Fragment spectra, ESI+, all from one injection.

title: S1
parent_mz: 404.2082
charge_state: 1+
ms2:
- [83.049, 0.03]
- [91.038, 0.04]
- [91.054, 0.03]
- [93.070, 0.06, "C7H9+"]
- [105.070, 1.00, "C8H9+"]
- [106.058, 0.03]
- [106.076, 0.05]
- [111.043, 0.07]
- [119.050, 0.08, "C8H7O+"]
- [120.089, 0.02]
- [121.065, 0.71, "C8H9O+"]
- [122.068, 0.07]
- [127.111, 0.02]
- [128.061, 0.02]
- [129.055, 0.11, "C6H9O3+"]
- [133.098, 0.03]
- [147.066, 0.17, "C6H11O4+"]
- [162.067, 0.02]
- [166.082, 0.02]
- [175.112, 0.02]
- [216.186, 0.02]
- [233.086, 0.02]
- [267.125, 0.11, "C17H17NO2+•"]
- [387.183, 0.09, "C22H27O6+ (loss of NH3)"]
- [388.260, 0.03]
- [389.263, 0.02]
-> Likely formula C22H26O6 ([M+NH4]+, ion C22H30NO6+). Estimated probability 0.93. RT = 4.1 min.
Chance of each structure for C22H26O6 [M+NH4]+: Cc1ccc(C2OC3COC(c4ccc(C)cc4)OC3C(C(O)CO)O2)cc1 (0.47); Cc1ccc(C2OCC(C(O)C(O)C3COC(c4ccc(C)cc4)O3)O2)cc1 (0.09); Cc1ccccc1C1OC2COC(c3ccccc3C)OC2C(C(O)CO)O1 (0.04); Cc1ccc(C2OCC(C3OC(c4ccc(C)cc4)OC3C(O)CO)O2)cc1 (0.03); other (0.37)

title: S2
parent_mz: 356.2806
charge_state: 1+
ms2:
- [83.086, 0.02, "C6H11+"]
- [85.028, 0.49, "C4H5O2+"]
- [86.032, 0.03]
- [95.086, 0.01]
- [97.101, 0.02, "C7H13+"]
- [121.102, 0.01]
- [144.104, 0.02]
- [159.118, 0.01]
- [177.165, 0.01]
- [195.176, 0.01]
- [297.209, 0.11]
- [298.210, 0.02]
- [356.281, 1.00, "C20H38NO4+ precursor"]
-> Composition C20H38NO4+; not identified further. Likely class: Fatty Acyls. Estimated probability 1.00. RT = 4.2 min

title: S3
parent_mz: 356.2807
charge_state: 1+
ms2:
- [79.053, 0.02]
- [83.084, 0.03]
- [85.028, 0.39, "C4H5O2+"]
- [95.083, 0.02]
- [97.100, 0.06]
- [105.047, 0.02]
- [107.083, 0.03]
- [111.079, 0.02]
- [127.078, 0.02]
- [144.102, 0.04, "C7H14NO2+"]
- [149.058, 0.06]
- [157.102, 0.02, "C12H13+"]
- [161.135, 0.02]
- [173.083, 0.03]
- [174.975, 0.02]
- [177.167, 0.02]
- [195.173, 0.04]
- [201.165, 0.03]
- [202.146, 0.02]
- [221.153, 0.02]
- [241.100, 0.02]
- [258.232, 0.02]
- [262.099, 0.03]
- [297.209, 0.16]
- [298.213, 0.04]
- [311.086, 0.02]
- [335.149, 0.02]
- [356.281, 1.00, "C20H38NO4+ precursor"]
-> acylcarnitine; CAR 13:1; C20H37NO4; [M+H]+. RT = 4.2 min

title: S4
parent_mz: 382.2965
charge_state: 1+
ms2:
- [85.028, 0.30, "C4H5O2+"]
- [86.031, 0.02]
- [93.071, 0.03, "C7H9+"]
- [95.086, 0.05, "C7H11+"]
- [109.102, 0.06, "C8H13+"]
- [111.080, 0.02, "C7H11O+"]
- [123.117, 0.06, "C9H15+"]
- [130.089, 0.01]
- [132.013, 0.02]
- [133.101, 0.02, "C10H13+"]
- [135.020, 0.03]
- [135.115, 0.02]
- [144.101, 0.03, "C7H14NO2+"]
- [145.103, 0.02]
- [147.118, 0.02, "C11H15+"]
- [149.136, 0.02]
- [153.127, 0.03]
- [165.135, 0.04]
- [203.175, 0.02]
- [253.150, 0.03]
- [253.193, 0.02]
- [255.160, 0.05, "C14H23O4+"]
- [263.187, 0.02]
- [267.165, 0.02]
- [323.217, 0.03]
- [365.322, 0.07]
- [366.323, 0.03]
- [382.296, 1.00, "C22H40NO4+ precursor"]
-> Composition C22H40NO4+; not identified further. Estimated probability 0.95. RT = 4.2 min

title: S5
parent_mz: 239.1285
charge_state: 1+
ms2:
- [77.036, 0.10]
- [79.054, 0.09, "C6H7+"]
- [86.069, 0.06]
- [105.034, 1.00, "C7H5O+"]
- [105.067, 0.08]
- [123.081, 0.06, "C8H11O+"]
- [124.112, 0.06]
- [132.083, 0.08]
- [133.102, 0.07, "C10H13+"]
- [134.089, 0.07]
- [138.056, 0.06]
- [149.135, 0.05]
- [151.110, 0.09]
- [163.075, 0.67, "C10H11O2+ (loss of C3H8O2)"]
- [164.104, 0.11]
- [169.052, 0.05]
- [183.023, 0.10]
- [204.134, 0.03]
- [207.114, 0.07]
- [230.103, 0.10]
-> Likely formula C13H18O4 ([M+H]+, ion C13H19O4+). Likely class: Benzene and substituted derivatives. Estimated probability 0.92. RT = 4.2 min.
Chance of each structure for C13H18O4 [M+H]+: 1-(2-hydroxypropoxy)propan-2-yl benzoate, CC(O)COCC(C)OC(=O)c1ccccc1 (0.10); other (0.90)

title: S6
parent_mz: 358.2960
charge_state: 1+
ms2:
- [85.028, 0.56, "C4H5O2+"]
- [85.100, 0.01]
- [86.033, 0.03]
- [95.086, 0.01]
- [121.102, 0.01]
- [133.102, 0.02]
- [144.104, 0.04]
- [161.133, 0.02]
- [163.076, 0.03, "C10H11O2+"]
- [175.146, 0.01]
- [197.191, 0.05, "C13H25O+"]
- [299.224, 0.23, "C17H31O4+ (loss of C3H9N)"]
- [300.225, 0.03]
- [358.297, 1.00, "C20H40NO4+ precursor"]
-> Composition C20H40NO4+; not identified further. Likely class: Fatty Acyls. Estimated probability 1.00. RT = 4.4 min

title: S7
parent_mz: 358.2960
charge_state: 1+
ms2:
- [85.028, 0.51, "C4H5O2+"]
- [85.101, 0.01]
- [86.032, 0.02]
- [135.118, 0.01]
- [144.102, 0.02]
- [163.074, 0.01]
- [197.190, 0.05, "C13H25O+"]
- [299.223, 0.18, "C17H31O4+ (loss of C3H9N)"]
- [300.228, 0.01]
- [358.296, 1.00, "C20H40NO4+ precursor"]
-> Lipid: CAR 13:0 (C20H39NO4, [M+H]+). RT = 4.4 min

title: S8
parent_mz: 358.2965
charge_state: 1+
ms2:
- [84.081, 0.05, "C5H10N+"]
- [85.028, 0.53, "C4H5O2+"]
- [86.031, 0.02]
- [144.103, 0.03, "C7H14NO2+"]
- [197.193, 0.07]
- [294.281, 0.02]
- [299.224, 0.18, "C17H31O4+ (loss of C3H9N)"]
- [300.229, 0.03]
- [358.298, 1.00, "C20H40NO4+ precursor"]
-> CAR 13:0, C20H39NO4, [M+H]+; acylcarnitine by its class-specific fragments. Branching and the place of the chain on the backbone are not determined. RT = 4.4 min

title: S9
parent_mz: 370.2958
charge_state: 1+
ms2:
- [83.087, 0.02]
- [85.028, 0.65, "C4H5O2+"]
- [86.032, 0.03]
- [95.083, 0.02]
- [97.100, 0.03]
- [111.120, 0.02]
- [143.087, 0.02]
- [144.104, 0.04]
- [149.055, 0.01]
- [182.094, 0.01]
- [191.176, 0.02]
- [309.213, 0.02]
- [311.224, 0.10, "C18H31O4+ (loss of C3H9N)"]
- [312.226, 0.04]
- [322.246, 0.02]
- [355.250, 0.02]
- [368.280, 0.06]
- [370.297, 1.00, "C21H40NO4+ precursor"]
-> CAR 14:1, C21H39NO4, [M+H]+; acylcarnitine by its class-specific fragments. RT = 4.4 min

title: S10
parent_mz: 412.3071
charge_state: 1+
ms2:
- [79.054, 0.09, "C6H7+"]
- [81.069, 0.06]
- [83.082, 0.02]
- [85.029, 0.30, "C4H5O2+"]
- [93.070, 0.07, "C7H9+"]
- [95.048, 0.02]
- [95.086, 0.04, "C7H11+"]
- [97.102, 0.02, "C7H13+"]
- [107.085, 0.03, "C8H11+"]
- [109.101, 0.10, "C8H13+"]
- [111.116, 0.02, "C8H15+"]
- [117.071, 0.05, "C9H9+"]
- [121.102, 0.13, "C9H13+"]
- [122.099, 0.03]
- [123.116, 0.08]
- [129.082, 0.03]
- [135.118, 0.05, "C10H15+"]
- [143.107, 0.02, "C8H15O2+"]
- [144.101, 0.04]
- [155.011, 0.02]
- [189.126, 0.02]
- [191.182, 0.04]
- [192.184, 0.02]
- [201.164, 0.02, "C15H21+"]
- [209.196, 0.02]
- [343.278, 0.02]
- [353.231, 0.02]
- [412.308, 1.00, "C23H42NO5+ precursor"]
-> Lipid: CAR 16:2;O (C23H41NO5, [M+H]+). RT = 4.4 min

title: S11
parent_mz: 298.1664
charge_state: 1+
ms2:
- [77.038, 0.04]
- [101.059, 0.03]
- [105.033, 0.23, "C7H5O+"]
- [106.037, 0.04]
- [115.076, 0.68, "C6H11O2+"]
- [116.078, 0.06]
- [149.061, 1.00, "C9H9O2+"]
- [150.064, 0.16]
- [151.069, 0.02]
- [163.076, 0.05, "C10H11O2+"]
- [167.110, 0.02]
- [279.236, 0.02]
-> Likely formula C15H20O5 ([M+NH4]+, ion C15H24NO5+). Likely class: Benzene and substituted derivatives. Estimated probability 0.94. RT = 4.4 min

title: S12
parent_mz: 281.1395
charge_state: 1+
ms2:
- [83.087, 0.03]
- [85.064, 0.02]
- [105.033, 0.22]
- [115.075, 0.73, "C6H11O2+"]
- [116.080, 0.06]
- [149.060, 1.00, "C9H9O2+"]
- [150.064, 0.10]
- [153.129, 0.04]
- [163.074, 0.04]
- [168.142, 0.03]
- [176.072, 0.02]
- [207.108, 0.02]
- [219.109, 0.02]
- [219.182, 0.02]
- [220.154, 0.02]
- [256.150, 0.03]
- [279.194, 0.04]
-> Composition C15H21O5+; not identified further. This ion alone may not settle the call. Estimated probability 0.91. RT = 4.4 min

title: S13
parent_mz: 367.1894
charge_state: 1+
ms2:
- [85.028, 0.09, "C4H5O2+"]
- [106.990, 0.04]
- [134.985, 0.43, "C3H4O4P+"]
- [135.986, 0.02]
- [152.995, 0.46, "C3H6O5P+"]
- [162.980, 0.26, "C4H4O5P+"]
- [180.991, 1.00, "C4H6O6P+"]
- [181.993, 0.04]
- [199.002, 0.28, "C4H8O7P+"]
- [237.053, 0.22, "C8H14O6P+"]
- [238.057, 0.02]
- [255.065, 0.15, "C8H16O7P+"]
- [293.117, 0.02]
- [311.128, 0.05, "C12H24O7P+ (loss of C4H8)"]
- [365.137, 0.03]
-> Likely formula C16H31O7P ([M+H]+, ion C16H32O7P+). Likely class: Organic phosphonic acids and derivatives. Estimated probability 0.93. RT = 4.5 min.
Chance of each structure for C16H31O7P [M+H]+: CCCCOC(=O)CC(C(=O)O)P(=O)(OCCCC)OCCCC (in silico) (0.07); CCCCOC(=O)CC(C(=O)OCCCC)P(=O)(OCC)OCC (in silico) (0.05); other (0.88)

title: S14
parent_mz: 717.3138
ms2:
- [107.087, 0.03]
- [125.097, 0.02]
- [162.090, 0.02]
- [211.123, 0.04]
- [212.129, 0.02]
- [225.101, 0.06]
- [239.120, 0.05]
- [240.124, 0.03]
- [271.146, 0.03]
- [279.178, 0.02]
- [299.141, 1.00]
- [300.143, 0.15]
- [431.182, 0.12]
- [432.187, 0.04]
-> Not annotated. RT = 4.5 min

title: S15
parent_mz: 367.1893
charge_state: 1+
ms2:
- [85.028, 0.07, "C4H5O2+"]
- [106.989, 0.06, "C2H4O3P+"]
- [134.985, 0.52, "C3H4O4P+"]
- [152.995, 0.62, "C3H6O5P+"]
- [162.979, 0.38, "C4H4O5P+"]
- [180.991, 1.00, "C4H6O6P+"]
- [181.995, 0.06]
- [199.001, 0.30, "C4H8O7P+"]
- [237.054, 0.30, "C8H14O6P+"]
- [238.061, 0.03]
- [255.066, 0.16]
- [293.114, 0.03]
- [311.130, 0.08]
- [365.131, 0.03]
-> Likely formula C16H31O7P ([M+H]+, ion C16H32O7P+). Likely class: Organic phosphonic acids and derivatives. Estimated probability 0.92. RT = 4.5 min.
Chance of each structure for C16H31O7P [M+H]+: CCCCOC(=O)CC(C(=O)O)P(=O)(OCCCC)OCCCC (in silico) (0.07); CCCCOC(=O)CC(C(=O)OCCCC)P(=O)(OCC)OCC (in silico) (0.05); other (0.88)

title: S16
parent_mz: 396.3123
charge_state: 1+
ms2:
- [81.069, 0.02]
- [85.028, 0.50, "C4H5O2+"]
- [86.031, 0.02]
- [91.056, 0.02]
- [95.087, 0.01]
- [123.080, 0.01]
- [129.078, 0.02]
- [131.085, 0.01]
- [133.102, 0.02]
- [135.120, 0.01]
- [144.101, 0.03]
- [151.117, 0.01]
- [163.071, 0.01]
- [175.113, 0.01]
- [199.062, 0.02]
- [217.191, 0.02]
- [235.203, 0.02]
- [239.097, 0.01]
- [269.167, 0.01]
- [337.235, 0.02]
- [338.242, 0.01]
- [369.205, 0.02]
- [394.296, 0.02]
- [396.312, 1.00, "C23H42NO4+ precursor"]
-> Composition C23H42NO4+; not identified further. Likely class: Fatty Acyls. Estimated probability 0.99. RT = 4.6 min

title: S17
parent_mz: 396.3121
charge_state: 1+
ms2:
- [81.070, 0.04, "C6H9+"]
- [85.028, 0.52, "C4H5O2+"]
- [91.055, 0.02]
- [93.069, 0.01]
- [98.059, 0.01]
- [109.101, 0.02]
- [111.118, 0.02]
- [144.104, 0.02]
- [147.117, 0.02, "C11H15+"]
- [151.144, 0.01]
- [217.198, 0.03]
- [235.172, 0.01]
- [337.227, 0.01]
- [394.297, 0.02]
- [396.312, 1.00, "C23H42NO4+ precursor"]
-> Composition C23H42NO4+; not identified further. Likely class: Fatty Acyls. Estimated probability 1.00. RT = 4.6 min

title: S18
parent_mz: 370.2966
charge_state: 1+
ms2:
- [85.029, 0.73, "C4H5O2+"]
- [85.098, 0.04]
- [86.035, 0.05]
- [91.053, 0.04]
- [111.081, 0.04, "C7H11O+"]
- [132.076, 0.03]
- [133.102, 0.07, "C10H13+"]
- [155.064, 0.04]
- [160.127, 0.05]
- [161.129, 0.05]
- [163.076, 0.06, "C10H11O2+"]
- [167.069, 0.05]
- [175.157, 0.04]
- [185.116, 0.04]
- [207.063, 0.06]
- [222.092, 0.04]
- [232.067, 0.03]
- [245.035, 0.04]
- [290.135, 0.04]
- [293.199, 0.04]
- [301.214, 0.05]
- [310.274, 0.03, "C19H36NO2+ (loss of C2H4O2)"]
- [311.159, 0.05]
- [311.224, 0.19, "C18H31O4+ (loss of C3H9N)"]
- [312.231, 0.05]
- [313.238, 0.05, "C18H33O4+ (loss of C3H7N)"]
- [368.250, 0.05]
- [370.296, 1.00, "C21H40NO4+ precursor"]
-> Composition C21H40NO4+; not identified further. Estimated probability 0.98. RT = 4.7 min

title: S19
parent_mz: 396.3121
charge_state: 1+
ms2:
- [81.066, 0.03]
- [83.085, 0.02, "C6H11+"]
- [85.028, 0.46, "C4H5O2+"]
- [85.104, 0.01]
- [86.032, 0.03]
- [93.068, 0.02]
- [95.086, 0.01]
- [113.097, 0.02]
- [119.086, 0.01]
- [123.121, 0.02]
- [144.100, 0.02]
- [145.098, 0.01]
- [147.113, 0.01]
- [153.023, 0.01]
- [175.149, 0.01]
- [193.199, 0.01]
- [217.193, 0.04]
- [218.194, 0.01]
- [226.005, 0.01]
- [235.188, 0.02]
- [247.149, 0.01]
- [263.094, 0.01]
- [282.184, 0.01]
- [312.941, 0.01]
- [337.237, 0.02]
- [355.193, 0.01]
- [394.295, 0.04]
- [396.313, 1.00, "C23H42NO4+ precursor"]
-> Composition C23H42NO4+; not identified further. Likely class: Fatty Acyls. Estimated probability 0.94. RT = 4.7 min

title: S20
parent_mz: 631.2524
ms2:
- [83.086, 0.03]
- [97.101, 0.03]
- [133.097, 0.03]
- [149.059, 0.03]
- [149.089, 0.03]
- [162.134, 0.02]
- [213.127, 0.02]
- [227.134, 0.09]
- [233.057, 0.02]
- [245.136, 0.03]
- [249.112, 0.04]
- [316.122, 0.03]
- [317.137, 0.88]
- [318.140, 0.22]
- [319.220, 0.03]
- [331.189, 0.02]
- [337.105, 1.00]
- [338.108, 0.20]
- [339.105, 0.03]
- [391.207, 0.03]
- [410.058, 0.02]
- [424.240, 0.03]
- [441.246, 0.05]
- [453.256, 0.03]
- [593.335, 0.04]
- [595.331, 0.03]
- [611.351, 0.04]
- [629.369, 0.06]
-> No annotation. RT = 4.8 min

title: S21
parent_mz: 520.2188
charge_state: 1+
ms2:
- [99.045, 0.03]
- [105.034, 0.13, "C7H5O+"]
- [149.060, 1.00, "C9H9O2+"]
- [150.064, 0.11]
- [184.074, 0.03]
- [193.088, 0.20, "C14H11N+•"]
- [194.090, 0.02]
- [293.105, 0.05]
- [337.132, 0.09]
- [338.135, 0.02]
-> Likely formula C26H30O10 ([M+NH4]+, ion C26H34NO10+). Likely class: Benzene and substituted derivatives. Estimated probability 0.97. RT = 4.9 min.
Chance of each structure for C26H30O10 [M+NH4]+: O=C(CCC(=O)OCCOCCOC(=O)c1ccccc1)OCCOCCOC(=O)c1ccccc1 (in silico) (0.23); other (0.77)

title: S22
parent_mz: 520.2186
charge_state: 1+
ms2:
- [99.044, 0.04, "C5H7O2+"]
- [105.033, 0.21, "C7H5O+"]
- [149.060, 1.00, "C9H9O2+"]
- [150.064, 0.06]
- [193.087, 0.15, "C11H13O3+"]
- [194.093, 0.03]
- [293.105, 0.07]
- [337.130, 0.08, "C17H21O7+"]
-> Likely formula C26H30O10 ([M+NH4]+, ion C26H34NO10+). Likely class: Benzene and substituted derivatives. Estimated probability 0.97. RT = 4.9 min.
Chance of each structure for C26H30O10 [M+NH4]+: O=C(CCC(=O)OCCOCCOC(=O)c1ccccc1)OCCOCCOC(=O)c1ccccc1 (in silico) (0.23); other (0.77)

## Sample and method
Organism or sample type: Homo sapiens
Acquired on: maXis
Study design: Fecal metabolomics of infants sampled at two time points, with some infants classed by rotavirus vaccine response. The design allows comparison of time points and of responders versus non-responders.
This injection: material: stool; extract: ethanol extraction; recent antibiotic use: <1 month; clinical group: rotavirus vaccine non-responder
Study: CMI - UVA Fecal Metabolomics 10.11.2018
Accession: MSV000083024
